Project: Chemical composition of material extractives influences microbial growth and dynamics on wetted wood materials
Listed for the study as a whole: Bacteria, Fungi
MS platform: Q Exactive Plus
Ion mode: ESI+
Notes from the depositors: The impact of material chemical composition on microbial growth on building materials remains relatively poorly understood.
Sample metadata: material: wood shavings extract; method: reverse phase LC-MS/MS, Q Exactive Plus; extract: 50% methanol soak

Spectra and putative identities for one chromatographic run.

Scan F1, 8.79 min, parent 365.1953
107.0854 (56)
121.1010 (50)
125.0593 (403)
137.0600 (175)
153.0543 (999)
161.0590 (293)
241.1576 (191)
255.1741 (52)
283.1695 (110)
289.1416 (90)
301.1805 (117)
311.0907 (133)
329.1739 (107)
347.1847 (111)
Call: C20H29O6+; most likely C20H28O6 as [M+H]+. No structure assigned. (p = 0.72).
Assigned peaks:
- m/z 107.0854 C8H11+
- m/z 121.1010 C9H13+
- m/z 125.0593 C7H9O2+
- m/z 137.0600 C8H9O2+
- m/z 153.0543 C8H9O3+
- m/z 161.0590 C10H9O2+
- m/z 241.1576 C17H21O+
- m/z 255.1741 C18H23O+
- m/z 283.1695 C19H23O2+ loss of CH6O4
- m/z 301.1805 C19H25O3+ loss of CH2O2 + H2O
- m/z 329.1739 C20H25O4+ loss of 2 H2O
- m/z 347.1847 C20H27O5+ loss of H2O

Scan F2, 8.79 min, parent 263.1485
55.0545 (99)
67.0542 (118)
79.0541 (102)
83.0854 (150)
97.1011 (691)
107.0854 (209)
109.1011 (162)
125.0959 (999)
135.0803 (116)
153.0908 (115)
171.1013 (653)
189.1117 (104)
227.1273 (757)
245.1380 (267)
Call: Level 3: C12H22O6 | [M+H]+ | MG 9:1;O2 or isomer. Compound class: monoacylglycerol.
Assigned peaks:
- m/z 55.0545 C4H7+
- m/z 67.0542 C5H7+
- m/z 79.0541 C6H7+
- m/z 83.0854 C6H11+
- m/z 97.1011 C7H13+
- m/z 107.0854 C8H11+
- m/z 109.1011 C8H13+
- m/z 125.0959 C8H13O+
- m/z 135.0803 C9H11O+
- m/z 153.0908 C9H13O2+
- m/z 171.1013 C9H15O3+ loss of C3H8O3
- m/z 189.1117 C9H17O4+ loss of C3H6O2
- m/z 227.1273 C12H19O4+ loss of 2 H2O
- m/z 245.1380 C12H21O5+ loss of H2O

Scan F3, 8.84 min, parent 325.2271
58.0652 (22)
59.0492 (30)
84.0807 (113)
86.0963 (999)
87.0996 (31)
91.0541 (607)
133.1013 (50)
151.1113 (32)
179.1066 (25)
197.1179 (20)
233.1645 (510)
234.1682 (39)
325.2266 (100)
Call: Level 2: Denatonium | C21H29N2O | [M]+ | CC[N+](CC)(CC(=O)Nc1c(C)cccc1C)Cc1ccccc1. Compound class: Organic acids and derivatives / Carboxylic acids and derivatives.
Assigned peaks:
- m/z 58.0652 C3H8N+
- m/z 84.0807 C5H10N+
- m/z 86.0963 C5H12N+
- m/z 91.0541 C7H7+ benzyl/tropylium
- m/z 233.1645 C14H21N2O+ loss of C7H8
- m/z 325.2266 precursor

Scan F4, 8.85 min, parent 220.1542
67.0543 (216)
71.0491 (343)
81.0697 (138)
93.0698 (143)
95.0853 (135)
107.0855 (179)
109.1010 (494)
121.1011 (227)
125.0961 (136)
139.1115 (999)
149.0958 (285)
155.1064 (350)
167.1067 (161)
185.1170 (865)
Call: C10H22NO4+; most likely C10H18O4 as [M+NH4]+. No structure assigned. (p = 0.97).
Assigned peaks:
- m/z 67.0543 C5H7+
- m/z 71.0491 C4H7O+
- m/z 81.0697 C6H9+
- m/z 93.0698 C7H9+
- m/z 95.0853 C7H11+
- m/z 107.0855 C8H11+
- m/z 109.1010 C8H13+
- m/z 121.1011 C9H13+ loss of CH9NO4
- m/z 125.0961 C8H13O+ loss of C2H9NO3
- m/z 139.1115 C9H15O+ loss of CH7NO3
- m/z 149.0958 C10H13O+ loss of H9NO3
- m/z 155.1064 C9H15O2+ loss of CH7NO2
- m/z 167.1067 C10H15O2+ loss of 2 H2O + NH3
- m/z 185.1170 C10H17O3+ loss of H2O + NH3

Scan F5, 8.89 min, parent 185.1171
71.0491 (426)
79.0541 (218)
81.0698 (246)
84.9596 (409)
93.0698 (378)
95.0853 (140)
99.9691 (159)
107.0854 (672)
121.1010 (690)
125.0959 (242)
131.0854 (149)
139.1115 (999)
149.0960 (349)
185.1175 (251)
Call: The ion is C10H17O3+. (p = 0.99) May be an in-source fragment of F4.
Assigned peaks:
- m/z 71.0491 C4H7O+
- m/z 79.0541 C6H7+
- m/z 81.0698 C6H9+
- m/z 93.0698 C7H9+ loss of C3H8O3
- m/z 95.0853 C7H11+ loss of C3H6O3
- m/z 107.0854 C8H11+ loss of C2H6O3
- m/z 121.1010 C9H13+ loss of CH2O2 + H2O
- m/z 125.0959 C8H13O+ loss of C2H4O2
- m/z 131.0854 C10H11+ loss of 3 H2O
- m/z 139.1115 C9H15O+ loss of CH2O2
- m/z 149.0960 C10H13O+ loss of 2 H2O
- m/z 185.1175 precursor

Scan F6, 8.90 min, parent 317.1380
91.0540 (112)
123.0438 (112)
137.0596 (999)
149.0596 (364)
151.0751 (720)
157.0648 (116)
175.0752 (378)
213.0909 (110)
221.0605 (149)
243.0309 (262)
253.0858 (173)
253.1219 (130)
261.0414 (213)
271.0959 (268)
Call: C18H21O5+; most likely C18H20O5 as [M+H]+. No structure assigned. (p = 0.93).
Assigned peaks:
- m/z 91.0540 C7H7+
- m/z 123.0438 C7H7O2+
- m/z 137.0596 C8H9O2+
- m/z 149.0596 C9H9O2+
- m/z 151.0751 C9H11O2+
- m/z 157.0648 C11H9O+
- m/z 175.0752 C11H11O2+
- m/z 213.0909 C14H13O2+
- m/z 253.0858 C16H13O3+ loss of C2H8O2
- m/z 253.1219 C17H17O2+ loss of CH2O2 + H2O
- m/z 271.0959 C16H15O4+ loss of C2H6O

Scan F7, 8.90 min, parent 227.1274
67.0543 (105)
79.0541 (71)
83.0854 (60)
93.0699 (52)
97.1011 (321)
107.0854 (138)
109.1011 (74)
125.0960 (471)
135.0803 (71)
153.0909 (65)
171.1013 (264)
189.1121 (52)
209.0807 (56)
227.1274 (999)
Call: The ion is C12H19O4+. (p = 1.00).
Assigned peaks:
- m/z 67.0543 C5H7+
- m/z 79.0541 C6H7+
- m/z 83.0854 C6H11+
- m/z 93.0699 C7H9+
- m/z 97.1011 C7H13+
- m/z 107.0854 C8H11+
- m/z 109.1011 C8H13+
- m/z 125.0960 C8H13O+
- m/z 135.0803 C9H11O+ loss of C3H8O3
- m/z 153.0909 C9H13O2+ loss of C3H6O2
- m/z 171.1013 C9H15O3+ loss of C3H4O
- m/z 189.1121 C9H17O4+ loss of C3H2
- m/z 227.1274 precursor

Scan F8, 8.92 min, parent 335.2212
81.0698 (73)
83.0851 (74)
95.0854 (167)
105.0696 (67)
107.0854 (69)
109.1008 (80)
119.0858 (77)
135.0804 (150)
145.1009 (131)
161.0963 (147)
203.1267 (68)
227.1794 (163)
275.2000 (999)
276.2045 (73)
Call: C20H31O4+; most likely C20H30O4 as [M+H]+. No structure assigned. (p = 0.72).
Assigned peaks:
- m/z 81.0698 C6H9+
- m/z 83.0851 C6H11+
- m/z 95.0854 C7H11+
- m/z 105.0696 C8H9+
- m/z 107.0854 C8H11+
- m/z 109.1008 C8H13+
- m/z 119.0858 C9H11+
- m/z 135.0804 C9H11O+
- m/z 145.1009 C11H13+
- m/z 161.0963 C11H13O+
- m/z 203.1267 C10H19O4+
- m/z 227.1794 C17H23+
- m/z 275.2000 C18H27O2+ loss of C2H4O2

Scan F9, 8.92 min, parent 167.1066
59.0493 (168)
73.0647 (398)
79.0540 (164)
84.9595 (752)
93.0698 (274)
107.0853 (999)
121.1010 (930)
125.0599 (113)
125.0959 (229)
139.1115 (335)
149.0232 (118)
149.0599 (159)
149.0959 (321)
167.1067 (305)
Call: The ion is C10H15O2+. (p = 0.98).
Assigned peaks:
- m/z 59.0493 C3H7O+
- m/z 73.0647 C4H9O+ loss of C6H6O
- m/z 79.0540 C6H7+ loss of C4H8O2
- m/z 93.0698 C7H9+ loss of C3H6O2
- m/z 107.0853 C8H11+ loss of C2H4O2
- m/z 121.1010 C9H13+ loss of CH2O2
- m/z 125.0599 C7H9O2+ loss of C3H6
- m/z 125.0959 C8H13O+ loss of C2H2O
- m/z 139.1115 C9H15O+ loss of CO
- m/z 149.0959 C10H13O+ loss of H2O
- m/z 167.1067 precursor

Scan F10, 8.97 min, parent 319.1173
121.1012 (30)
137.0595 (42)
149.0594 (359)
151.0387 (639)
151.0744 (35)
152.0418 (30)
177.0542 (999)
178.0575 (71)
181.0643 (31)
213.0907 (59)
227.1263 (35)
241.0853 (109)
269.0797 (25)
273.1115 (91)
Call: C17H19O6+; most likely C17H18O6 as [M+H]+. No structure assigned. (p = 0.99).
Assigned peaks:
- m/z 137.0595 C8H9O2+
- m/z 149.0594 C9H9O2+
- m/z 151.0387 C8H7O3+
- m/z 177.0542 C10H9O3+
- m/z 213.0907 C14H13O2+
- m/z 241.0853 C15H13O3+ loss of C2H6O3
- m/z 273.1115 C16H17O4+ loss of CH2O2
Candidates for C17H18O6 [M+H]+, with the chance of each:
- 0.41 COc1cc(C(=O)C(CO)c2ccc(O)c(OC)c2)ccc1O
- 0.18 Erone, COc1cc(C(=O)C(CO)Oc2ccccc2OC)ccc1O
- 0.07 COc1ccc(C(=O)C(O)Cc2ccc(O)c(OC)c2)c(O)c1
- 0.04 COc1ccc(O)c(C(=O)C(CO)c2ccc(OC)c(O)c2)c1
- 0.30 none of these

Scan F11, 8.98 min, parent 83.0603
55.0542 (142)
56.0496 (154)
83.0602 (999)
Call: C4H7N2+; most likely C4H6N2 as [M+H]+. No structure assigned. (p = 0.93).
Assigned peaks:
- m/z 56.0496 C3H6N+ loss of HCN
- m/z 83.0602 precursor
Candidates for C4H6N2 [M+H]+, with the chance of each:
- 0.19 Fomepizole, Cc1cn[nH]c1
- 0.05 4-methylimidazole, Cc1cnc[nH]1
- 0.04 N-methylpyrazole, Cn1cccn1
- 0.03 5-methyl-1H-pyrazole, Cc1ccn[nH]1
- 0.03 1-Methylimidazole, Cn1ccnc1
- 0.66 none of these

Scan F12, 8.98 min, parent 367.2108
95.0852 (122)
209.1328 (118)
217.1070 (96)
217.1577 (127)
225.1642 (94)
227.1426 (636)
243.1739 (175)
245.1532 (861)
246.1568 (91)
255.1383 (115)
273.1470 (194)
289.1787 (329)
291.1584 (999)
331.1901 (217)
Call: C20H31O6+; most likely C20H30O6 as [M+H]+. No structure assigned. (p = 0.92).
Assigned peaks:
- m/z 95.0852 C7H11+
- m/z 217.1070 C10H17O5+
- m/z 217.1577 C15H21O+
- m/z 225.1642 C17H21+
- m/z 243.1739 C17H23O+
- m/z 245.1532 C16H21O2+
- m/z 255.1383 C17H19O2+
- m/z 289.1787 C18H25O3+ loss of C2H6O3
- m/z 291.1584 C17H23O4+ loss of C3H8O2
- m/z 331.1901 C20H27O4+ loss of 2 H2O

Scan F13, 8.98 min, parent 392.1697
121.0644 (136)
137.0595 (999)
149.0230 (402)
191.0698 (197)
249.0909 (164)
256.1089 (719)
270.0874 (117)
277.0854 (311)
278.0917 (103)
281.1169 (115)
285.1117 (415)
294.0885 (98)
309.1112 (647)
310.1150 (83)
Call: C20H26NO7+; most likely C20H22O7 as [M+NH4]+. No structure assigned. (p = 0.94).
Assigned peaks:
- m/z 121.0644 C8H9O+
- m/z 137.0595 C8H9O2+
- m/z 149.0230 C8H5O3+
- m/z 191.0698 C11H11O3+
- m/z 249.0909 C17H13O2+
- m/z 256.1089 C16H16O3+•
- m/z 270.0874 C16H14O4+•
- m/z 277.0854 C18H13O3+
- m/z 281.1169 C18H17O3+
- m/z 285.1117 C17H17O4+
- m/z 309.1112 C19H17O4+ loss of CH9NO3

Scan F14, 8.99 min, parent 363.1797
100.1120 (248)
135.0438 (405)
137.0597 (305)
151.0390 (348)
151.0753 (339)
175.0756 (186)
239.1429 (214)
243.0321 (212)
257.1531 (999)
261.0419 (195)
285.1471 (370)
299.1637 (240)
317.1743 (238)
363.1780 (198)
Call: C20H27O6+; most likely C20H26O6 as [M+H]+. No structure assigned. (p = 0.91).
Assigned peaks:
- m/z 135.0438 C8H7O2+
- m/z 137.0597 C8H9O2+
- m/z 151.0390 C8H7O3+
- m/z 151.0753 C9H11O2+
- m/z 175.0756 C11H11O2+
- m/z 239.1429 C17H19O+
- m/z 257.1531 C17H21O2+
- m/z 285.1471 C18H21O3+ loss of C2H6O3
- m/z 299.1637 C19H23O3+ loss of CH2O2 + H2O
- m/z 317.1743 C19H25O4+ loss of CH2O2
- m/z 363.1780 precursor

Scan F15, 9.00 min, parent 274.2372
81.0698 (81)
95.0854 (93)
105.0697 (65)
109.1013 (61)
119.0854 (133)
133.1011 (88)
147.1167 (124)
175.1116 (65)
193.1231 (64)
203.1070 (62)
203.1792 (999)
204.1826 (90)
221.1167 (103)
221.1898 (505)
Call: C15H32NO3+; most likely C15H28O3 as [M+NH4]+. No structure assigned. Likely class: Prenol lipids. (p = 0.90).
Assigned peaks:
- m/z 81.0698 C6H9+
- m/z 95.0854 C7H11+
- m/z 105.0697 C8H9+
- m/z 109.1013 C8H13+
- m/z 119.0854 C9H11+
- m/z 133.1011 C10H13+
- m/z 147.1167 C11H15+
- m/z 203.1792 C15H23+ loss of H9NO3
- m/z 221.1898 C15H25O+ loss of 2 H2O + NH3

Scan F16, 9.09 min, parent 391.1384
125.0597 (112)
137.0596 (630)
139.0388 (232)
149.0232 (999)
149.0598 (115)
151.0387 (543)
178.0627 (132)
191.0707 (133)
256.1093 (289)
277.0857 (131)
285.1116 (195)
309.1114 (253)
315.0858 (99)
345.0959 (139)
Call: C20H23O8+; most likely C20H22O8 as [M+H]+. No structure assigned. (p = 0.94).
Assigned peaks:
- m/z 125.0597 C7H9O2+
- m/z 137.0596 C8H9O2+
- m/z 139.0388 C7H7O3+
- m/z 149.0232 C8H5O3+
- m/z 149.0598 C9H9O2+
- m/z 151.0387 C8H7O3+
- m/z 178.0627 C10H10O3+•
- m/z 191.0707 C11H11O3+
- m/z 256.1093 C16H16O3+•
- m/z 277.0857 C18H13O3+
- m/z 285.1116 C17H17O4+
- m/z 309.1114 C19H17O4+ loss of CH6O4
- m/z 315.0858 C17H15O6+ loss of C3H8O2
- m/z 345.0959 C18H17O7+ loss of C2H6O

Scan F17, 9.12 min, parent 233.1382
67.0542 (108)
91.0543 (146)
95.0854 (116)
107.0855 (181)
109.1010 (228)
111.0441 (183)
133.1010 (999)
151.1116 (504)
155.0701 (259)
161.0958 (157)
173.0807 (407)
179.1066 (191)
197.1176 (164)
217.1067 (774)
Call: C11H21O5+; most likely C11H20O5 as [M+H]+. No structure assigned. (p = 0.97).
Assigned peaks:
- m/z 67.0542 C5H7+
- m/z 91.0543 C7H7+
- m/z 95.0854 C7H11+
- m/z 107.0855 C8H11+
- m/z 109.1010 C8H13+
- m/z 111.0441 C6H7O2+
- m/z 133.1010 C10H13+
- m/z 151.1116 C10H15O+ loss of CH6O4
- m/z 155.0701 C8H11O3+ loss of C3H10O2
- m/z 161.0958 C11H13O+ loss of H8O4
- m/z 173.0807 C8H13O4+ loss of C3H8O
- m/z 179.1066 C11H15O2+ loss of 3 H2O
- m/z 197.1176 C11H17O3+ loss of 2 H2O
- m/z 217.1067 C10H17O5+ loss of CH4
Candidates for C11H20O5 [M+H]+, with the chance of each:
- 0.15 3-hydroxyundecanedioic acid, O=C(O)CCCCCCCC(O)CC(=O)O
- 0.85 none of these

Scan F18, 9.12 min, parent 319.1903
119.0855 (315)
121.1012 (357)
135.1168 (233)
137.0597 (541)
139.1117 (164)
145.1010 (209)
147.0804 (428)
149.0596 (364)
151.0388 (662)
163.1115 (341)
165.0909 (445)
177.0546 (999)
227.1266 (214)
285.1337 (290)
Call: The ion is C19H27O4+. (p = 0.99).
Assigned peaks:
- m/z 119.0855 C9H11+
- m/z 121.1012 C9H13+
- m/z 135.1168 C10H15+
- m/z 137.0597 C8H9O2+
- m/z 139.1117 C9H15O+
- m/z 145.1010 C11H13+
- m/z 147.0804 C10H11O+
- m/z 149.0596 C9H9O2+
- m/z 151.0388 C8H7O3+
- m/z 163.1115 C11H15O+
- m/z 165.0909 C10H13O2+
- m/z 177.0546 C10H9O3+
- m/z 227.1266 C12H19O4+ loss of C7H8

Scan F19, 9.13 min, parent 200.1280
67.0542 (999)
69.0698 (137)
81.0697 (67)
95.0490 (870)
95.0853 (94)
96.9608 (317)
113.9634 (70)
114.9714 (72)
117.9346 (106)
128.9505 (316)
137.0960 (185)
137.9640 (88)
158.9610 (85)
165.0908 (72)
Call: The ion is C10H18NO3+. (p = 0.99).
Assigned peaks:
- m/z 67.0542 C5H7+
- m/z 69.0698 C5H9+
- m/z 81.0697 C6H9+
- m/z 95.0490 C6H7O+
- m/z 95.0853 C7H11+
- m/z 137.0960 C9H13O+ loss of CH5NO2
- m/z 165.0908 C10H13O2+ loss of H2O + NH3

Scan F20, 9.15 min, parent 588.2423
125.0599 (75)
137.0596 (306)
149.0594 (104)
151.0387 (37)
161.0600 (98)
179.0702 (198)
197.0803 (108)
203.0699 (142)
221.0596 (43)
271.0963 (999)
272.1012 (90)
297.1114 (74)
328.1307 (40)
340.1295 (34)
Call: C30H38NO11+; most likely C30H34O11 as [M+NH4]+. No structure assigned. (p = 0.99).
Assigned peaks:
- m/z 125.0599 C7H9O2+
- m/z 137.0596 C8H9O2+
- m/z 149.0594 C9H9O2+
- m/z 161.0600 C10H9O2+
- m/z 179.0702 C10H11O3+
- m/z 197.0803 C10H13O4+
- m/z 203.0699 C12H11O3+
- m/z 221.0596 C15H9O2+
- m/z 271.0963 C16H15O4+
- m/z 297.1114 C18H17O4+

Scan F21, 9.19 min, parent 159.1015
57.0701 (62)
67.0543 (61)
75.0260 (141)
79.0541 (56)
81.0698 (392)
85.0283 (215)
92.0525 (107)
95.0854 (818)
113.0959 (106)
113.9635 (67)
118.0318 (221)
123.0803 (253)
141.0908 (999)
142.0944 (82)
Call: C8H15O3+; most likely C8H14O3 as [M+H]+. No structure assigned. (p = 0.70).
Assigned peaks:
- m/z 57.0701 C4H9+
- m/z 67.0543 C5H7+ loss of C3H8O3
- m/z 79.0541 C6H7+ loss of C2H8O3
- m/z 81.0698 C6H9+ loss of C2H6O3
- m/z 85.0283 C4H5O2+ loss of C4H10O
- m/z 95.0854 C7H11+ loss of CH2O2 + H2O
- m/z 113.0959 C7H13O+ loss of CH2O2
- m/z 123.0803 C8H11O+ loss of 2 H2O
- m/z 141.0908 C8H13O2+ loss of H2O

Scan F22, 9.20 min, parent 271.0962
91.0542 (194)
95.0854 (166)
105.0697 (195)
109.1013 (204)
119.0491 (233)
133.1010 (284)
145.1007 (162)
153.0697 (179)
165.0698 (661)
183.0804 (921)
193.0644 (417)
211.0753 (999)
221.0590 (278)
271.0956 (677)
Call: The ion is C16H15O4+. (p = 1.00).
Assigned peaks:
- m/z 91.0542 C7H7+
- m/z 105.0697 C8H9+
- m/z 119.0491 C8H7O+
- m/z 153.0697 C12H9+
- m/z 165.0698 C13H9+
- m/z 183.0804 C13H11O+ loss of C3H4O3
- m/z 193.0644 C14H9O+ loss of C2H6O3
- m/z 211.0753 C14H11O2+ loss of C2H4O2
- m/z 221.0590 C15H9O2+ loss of CH6O2
- m/z 271.0956 precursor

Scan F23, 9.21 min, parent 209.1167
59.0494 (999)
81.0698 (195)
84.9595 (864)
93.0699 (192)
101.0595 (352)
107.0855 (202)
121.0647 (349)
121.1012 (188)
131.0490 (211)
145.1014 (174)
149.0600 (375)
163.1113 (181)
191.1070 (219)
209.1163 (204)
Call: The ion is C12H17O3+. (p = 0.99).
Assigned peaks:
- m/z 59.0494 C3H7O+
- m/z 81.0698 C6H9+
- m/z 93.0699 C7H9+
- m/z 101.0595 C5H9O2+
- m/z 107.0855 C8H11+
- m/z 121.0647 C8H9O+ loss of C4H8O2
- m/z 121.1012 C9H13+ loss of C3H4O3
- m/z 131.0490 C9H7O+ loss of C3H10O2
- m/z 145.1014 C11H13+ loss of CH2O2 + H2O
- m/z 149.0600 C9H9O2+ loss of C3H8O
- m/z 163.1113 C11H15O+ loss of CH2O2
- m/z 191.1070 C12H15O2+ loss of H2O
- m/z 209.1163 precursor

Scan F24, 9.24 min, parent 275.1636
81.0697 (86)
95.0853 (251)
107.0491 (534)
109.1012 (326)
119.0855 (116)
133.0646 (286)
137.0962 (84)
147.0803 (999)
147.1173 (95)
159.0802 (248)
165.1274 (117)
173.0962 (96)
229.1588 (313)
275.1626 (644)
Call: The ion is C17H23O3+. (p = 1.00).
Assigned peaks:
- m/z 81.0697 C6H9+
- m/z 95.0853 C7H11+
- m/z 107.0491 C7H7O+
- m/z 109.1012 C8H13+
- m/z 119.0855 C9H11+
- m/z 133.0646 C9H9O+
- m/z 137.0962 C9H13O+
- m/z 147.0803 C10H11O+
- m/z 147.1173 C11H15+
- m/z 159.0802 C11H11O+
- m/z 165.1274 C11H17O+
- m/z 173.0962 C12H13O+
- m/z 229.1588 C16H21O+ loss of CH2O2
- m/z 275.1626 precursor

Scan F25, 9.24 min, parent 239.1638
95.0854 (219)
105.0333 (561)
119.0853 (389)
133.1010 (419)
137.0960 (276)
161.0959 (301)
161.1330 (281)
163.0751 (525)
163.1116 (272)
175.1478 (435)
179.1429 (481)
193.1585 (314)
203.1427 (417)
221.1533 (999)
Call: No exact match. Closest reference: 5-hydroxyculmorin, CC1(C)C(O)CCC2(C)C3C(O)CC2(C)C(O)C31 ([M+H-H2O]+ 237.1849), shifted by +1.9793 (+O -CH2). That gives C14H23O3+. The formula is firmer than the structure.
Assigned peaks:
- m/z 95.0854 C7H11+
- m/z 119.0853 C9H11+
- m/z 133.1010 C10H13+
- m/z 137.0960 C9H13O+
- m/z 161.0959 C11H13O+ loss of C3H10O2
- m/z 161.1330 C12H17+ loss of C2H6O3
- m/z 163.1116 C11H15O+ loss of C3H8O2
- m/z 175.1478 C13H19+ loss of CH2O2 + H2O
- m/z 179.1429 C12H19O+ loss of C2H4O2
- m/z 193.1585 C13H21O+ loss of CH2O2
- m/z 203.1427 C14H19O+ loss of 2 H2O
- m/z 221.1533 C14H21O2+ loss of H2O

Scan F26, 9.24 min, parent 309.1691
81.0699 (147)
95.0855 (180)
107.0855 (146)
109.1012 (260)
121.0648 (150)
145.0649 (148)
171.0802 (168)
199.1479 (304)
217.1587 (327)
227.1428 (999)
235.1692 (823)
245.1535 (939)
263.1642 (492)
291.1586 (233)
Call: The ion is C17H25O5+. (p = 0.99).
Assigned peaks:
- m/z 81.0699 C6H9+
- m/z 95.0855 C7H11+
- m/z 107.0855 C8H11+
- m/z 109.1012 C8H13+
- m/z 121.0648 C8H9O+
- m/z 145.0649 C10H9O+
- m/z 199.1479 C15H19+
- m/z 217.1587 C15H21O+ loss of C2H4O4
- m/z 227.1428 C16H19O+ loss of CH6O4
- m/z 235.1692 C15H23O2+ loss of C2H2O3
- m/z 245.1535 C16H21O2+ loss of CH2O2 + H2O
- m/z 263.1642 C16H23O3+ loss of CH2O2
- m/z 291.1586 C17H23O4+ loss of H2O

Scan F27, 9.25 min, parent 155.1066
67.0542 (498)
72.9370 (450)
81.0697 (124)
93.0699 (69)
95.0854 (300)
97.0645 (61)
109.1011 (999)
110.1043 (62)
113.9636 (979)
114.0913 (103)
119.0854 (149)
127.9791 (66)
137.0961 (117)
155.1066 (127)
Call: C9H15O2+; most likely C9H14O2 as [M+H]+. No structure assigned. (p = 0.90).
Assigned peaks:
- m/z 67.0542 C5H7+ loss of C4H8O2
- m/z 81.0697 C6H9+ loss of C3H6O2
- m/z 93.0699 C7H9+ loss of C2H6O2
- m/z 95.0854 C7H11+ loss of C2H4O2
- m/z 97.0645 C6H9O+ loss of C3H6O
- m/z 109.1011 C8H13+ loss of CH2O2
- m/z 119.0854 C9H11+ loss of 2 H2O
- m/z 137.0961 C9H13O+ loss of H2O
- m/z 155.1066 precursor

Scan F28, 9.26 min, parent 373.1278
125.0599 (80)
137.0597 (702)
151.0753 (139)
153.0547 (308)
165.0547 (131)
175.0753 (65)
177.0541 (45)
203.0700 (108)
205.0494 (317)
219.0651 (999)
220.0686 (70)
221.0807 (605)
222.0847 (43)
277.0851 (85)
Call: The ion is C20H21O7+. (p = 0.95).
Assigned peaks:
- m/z 125.0599 C7H9O2+
- m/z 137.0597 C8H9O2+
- m/z 151.0753 C9H11O2+
- m/z 153.0547 C8H9O3+
- m/z 165.0547 C9H9O3+
- m/z 175.0753 C11H11O2+
- m/z 177.0541 C10H9O3+
- m/z 203.0700 C12H11O3+
- m/z 205.0494 C11H9O4+
- m/z 219.0651 C12H11O4+
- m/z 221.0807 C12H13O4+
- m/z 277.0851 C18H13O3+ loss of C2H8O4

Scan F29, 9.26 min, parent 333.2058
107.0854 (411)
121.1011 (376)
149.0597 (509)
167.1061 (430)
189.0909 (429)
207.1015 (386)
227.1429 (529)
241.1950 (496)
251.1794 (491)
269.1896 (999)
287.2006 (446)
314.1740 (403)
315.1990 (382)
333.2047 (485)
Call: The ion is C20H29O4+. (p = 1.00).
Assigned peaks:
- m/z 107.0854 C8H11+
- m/z 121.1011 C9H13+
- m/z 149.0597 C9H9O2+
- m/z 167.1061 C10H15O2+
- m/z 189.0909 C12H13O2+
- m/z 207.1015 C12H15O3+
- m/z 227.1429 C16H19O+
- m/z 241.1950 C18H25+ loss of C2H4O4
- m/z 251.1794 C19H23+ loss of CH6O4
- m/z 269.1896 C19H25O+ loss of CH2O2 + H2O
- m/z 287.2006 C19H27O2+ loss of CH2O2
- m/z 333.2047 precursor

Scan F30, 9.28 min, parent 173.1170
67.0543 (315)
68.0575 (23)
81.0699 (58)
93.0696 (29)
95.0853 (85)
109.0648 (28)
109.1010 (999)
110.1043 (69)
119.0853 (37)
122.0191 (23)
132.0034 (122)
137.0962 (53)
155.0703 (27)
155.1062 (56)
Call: Level 3: related to FA 9:2, with +H2O (+18.0106 Da). Ion formula C9H17O3+. The formula is firmer than the structure.
Assigned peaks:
- m/z 67.0543 C5H7+
- m/z 81.0699 C6H9+ loss of C3H8O3
- m/z 93.0696 C7H9+ loss of C2H8O3
- m/z 95.0853 C7H11+ loss of C2H6O3
- m/z 109.0648 C7H9O+ loss of C2H8O2
- m/z 109.1010 C8H13+ loss of CH2O2 + H2O
- m/z 119.0853 C9H11+ loss of 3 H2O
- m/z 137.0962 C9H13O+ loss of 2 H2O
- m/z 155.1062 C9H15O2+ loss of H2O

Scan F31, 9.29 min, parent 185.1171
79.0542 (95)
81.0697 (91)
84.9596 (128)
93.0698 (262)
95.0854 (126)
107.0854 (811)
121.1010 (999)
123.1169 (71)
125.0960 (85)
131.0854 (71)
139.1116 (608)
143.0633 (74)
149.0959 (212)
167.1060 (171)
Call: The ion is C10H17O3+. (p = 0.99).
Assigned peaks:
- m/z 79.0542 C6H7+
- m/z 81.0697 C6H9+
- m/z 93.0698 C7H9+ loss of C3H8O3
- m/z 95.0854 C7H11+ loss of C3H6O3
- m/z 107.0854 C8H11+ loss of C2H6O3
- m/z 121.1010 C9H13+ loss of CH2O2 + H2O
- m/z 123.1169 C9H15+ loss of CH2O3
- m/z 125.0960 C8H13O+ loss of C2H4O2
- m/z 131.0854 C10H11+ loss of 3 H2O
- m/z 139.1116 C9H15O+ loss of CH2O2
- m/z 149.0959 C10H13O+ loss of 2 H2O
- m/z 167.1060 C10H15O2+ loss of H2O

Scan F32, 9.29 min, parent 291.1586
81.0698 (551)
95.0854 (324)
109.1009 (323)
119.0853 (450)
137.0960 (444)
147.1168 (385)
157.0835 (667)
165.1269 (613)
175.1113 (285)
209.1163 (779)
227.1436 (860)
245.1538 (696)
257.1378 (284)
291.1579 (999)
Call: The ion is C17H23O4+. (p = 0.99).
Assigned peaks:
- m/z 81.0698 C6H9+
- m/z 95.0854 C7H11+
- m/z 109.1009 C8H13+
- m/z 119.0853 C9H11+
- m/z 137.0960 C9H13O+
- m/z 147.1168 C11H15+
- m/z 165.1269 C11H17O+
- m/z 175.1113 C12H15O+
- m/z 209.1163 C12H17O3+ loss of C5H6O
- m/z 227.1436 C16H19O+ loss of CH2O2 + H2O
- m/z 245.1538 C16H21O2+ loss of CH2O2
- m/z 291.1579 precursor

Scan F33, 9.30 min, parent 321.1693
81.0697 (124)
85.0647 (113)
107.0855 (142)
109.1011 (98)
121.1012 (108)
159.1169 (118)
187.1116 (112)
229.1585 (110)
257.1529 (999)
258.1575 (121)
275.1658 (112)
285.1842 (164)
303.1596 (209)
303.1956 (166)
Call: C18H25O5+; most likely C18H24O5 as [M+H]+. No structure assigned. (p = 0.92).
Assigned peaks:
- m/z 81.0697 C6H9+
- m/z 85.0647 C5H9O+
- m/z 107.0855 C8H11+
- m/z 109.1011 C8H13+
- m/z 121.1012 C9H13+
- m/z 159.1169 C12H15+
- m/z 187.1116 C13H15O+
- m/z 229.1585 C16H21O+ loss of C2H4O4
- m/z 257.1529 C17H21O2+ loss of CH2O2 + H2O
- m/z 303.1596 C18H23O4+ loss of H2O
